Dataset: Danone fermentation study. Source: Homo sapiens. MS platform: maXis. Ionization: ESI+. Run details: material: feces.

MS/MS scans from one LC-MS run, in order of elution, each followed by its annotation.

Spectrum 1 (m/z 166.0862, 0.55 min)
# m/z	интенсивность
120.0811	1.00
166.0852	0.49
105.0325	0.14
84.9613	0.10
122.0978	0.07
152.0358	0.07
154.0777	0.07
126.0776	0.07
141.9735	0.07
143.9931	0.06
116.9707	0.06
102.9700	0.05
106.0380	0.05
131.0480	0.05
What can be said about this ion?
Ion C9H12NO2+, likely [M+H]+ of C9H11NO2; structure open. (p = 0.96).
Fragment ions: m/z 105.0325 C7H5O+ loss of C2H7NO; m/z 120.0811 C8H10N+ loss of CH2O2; m/z 131.0480 C9H7O+ loss of H2O + NH3; m/z 166.0852 precursor
Possible structures for C9H11NO2 [M+H]+ (probability): Phenylalanine, NC(Cc1ccccc1)C(=O)O, p=34%; something else, p=66%

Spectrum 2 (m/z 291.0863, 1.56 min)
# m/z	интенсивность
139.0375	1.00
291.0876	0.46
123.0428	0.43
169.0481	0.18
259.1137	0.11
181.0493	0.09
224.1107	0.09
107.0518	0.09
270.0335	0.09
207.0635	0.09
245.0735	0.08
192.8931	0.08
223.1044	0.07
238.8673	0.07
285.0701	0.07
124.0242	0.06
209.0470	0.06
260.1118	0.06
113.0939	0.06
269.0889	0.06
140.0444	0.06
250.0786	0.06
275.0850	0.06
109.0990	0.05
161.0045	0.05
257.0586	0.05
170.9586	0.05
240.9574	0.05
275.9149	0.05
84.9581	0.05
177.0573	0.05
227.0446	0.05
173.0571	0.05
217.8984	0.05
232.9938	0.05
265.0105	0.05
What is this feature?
Ion formula C15H15O6+; adduct and structure open. (p = 1.00).
Fragment ions: m/z 123.0428 C7H7O2+; m/z 139.0375 C7H7O3+; m/z 169.0481 C8H9O4+; m/z 181.0493 C9H9O4+; m/z 207.0635 C11H11O4+ loss of C4H4O2; m/z 291.0876 precursor
Possible structures for C15H14O6 [M+H]+ (probability): epicatechin, Oc1cc(O)c2c(c1)OC(c1ccc(O)c(O)c1)C(O)C2, p=26%; 3`,4,4`,5,7-Pentahydroxyflavan, Oc1cc(O)c2c(c1)OC(c1ccc(O)c(O)c1)CC2O, p=4%; something else, p=70%

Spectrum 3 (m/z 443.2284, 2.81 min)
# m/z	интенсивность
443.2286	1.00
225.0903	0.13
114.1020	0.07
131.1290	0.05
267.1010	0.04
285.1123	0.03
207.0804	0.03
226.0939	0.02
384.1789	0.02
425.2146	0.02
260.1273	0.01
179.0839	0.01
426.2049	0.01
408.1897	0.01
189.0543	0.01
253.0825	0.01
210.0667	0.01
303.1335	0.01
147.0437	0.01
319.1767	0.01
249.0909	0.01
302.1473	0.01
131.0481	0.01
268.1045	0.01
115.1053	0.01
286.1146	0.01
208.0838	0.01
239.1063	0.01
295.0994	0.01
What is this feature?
Ion C23H31N4O5+, likely [M+H]+ of C23H30N4O5; structure open. (p = 0.91).
Fragment ions: m/z 114.1020 C5H12N3+; m/z 131.0481 C9H7O+; m/z 131.1290 C5H15N4+; m/z 147.0437 C9H7O2+; m/z 179.0839 C14H11+; m/z 189.0543 C11H9O3+; m/z 207.0804 C15H11O+; m/z 225.0903 C15H13O2+; m/z 239.1063 C16H15O2+; m/z 249.0909 C17H13O2+; m/z 260.1273 C15H18NO3+; m/z 267.1010 C17H15O3+; m/z 285.1123 C17H17O4+; m/z 302.1473 C16H20N3O3+; m/z 303.1335 C16H19N2O4+; m/z 384.1789 C22H26NO5+ loss of CH5N3; m/z 408.1897 C23H26N3O4+ loss of H2O + NH3; m/z 425.2146 C23H29N4O4+ loss of H2O; m/z 443.2286 precursor

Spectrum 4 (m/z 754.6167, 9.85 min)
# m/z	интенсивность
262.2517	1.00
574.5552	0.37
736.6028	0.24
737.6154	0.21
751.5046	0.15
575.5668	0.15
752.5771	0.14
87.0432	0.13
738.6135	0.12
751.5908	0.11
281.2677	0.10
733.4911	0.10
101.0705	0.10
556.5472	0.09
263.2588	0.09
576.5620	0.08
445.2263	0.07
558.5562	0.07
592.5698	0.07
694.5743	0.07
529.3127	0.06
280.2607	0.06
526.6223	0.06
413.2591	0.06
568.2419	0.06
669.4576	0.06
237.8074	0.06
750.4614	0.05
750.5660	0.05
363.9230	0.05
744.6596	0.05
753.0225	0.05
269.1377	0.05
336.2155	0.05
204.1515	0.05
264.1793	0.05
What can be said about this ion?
Ion C44H84NO8+, likely [M+H]+ of C44H83NO8; structure open. (p = 0.97).
Fragment ions: m/z 87.0432 C4H7O2+; m/z 262.2517 C18H32N+; m/z 264.1793 C12H26NO5+; m/z 269.1377 C14H21O5+; m/z 280.2607 C18H34NO+; m/z 336.2155 C19H30NO4+; m/z 558.5562 C38H72NO+; m/z 574.5552 C38H72NO2+; m/z 736.6028 C44H82NO7+ loss of H2O; m/z 737.6154 C44H83NO7+•
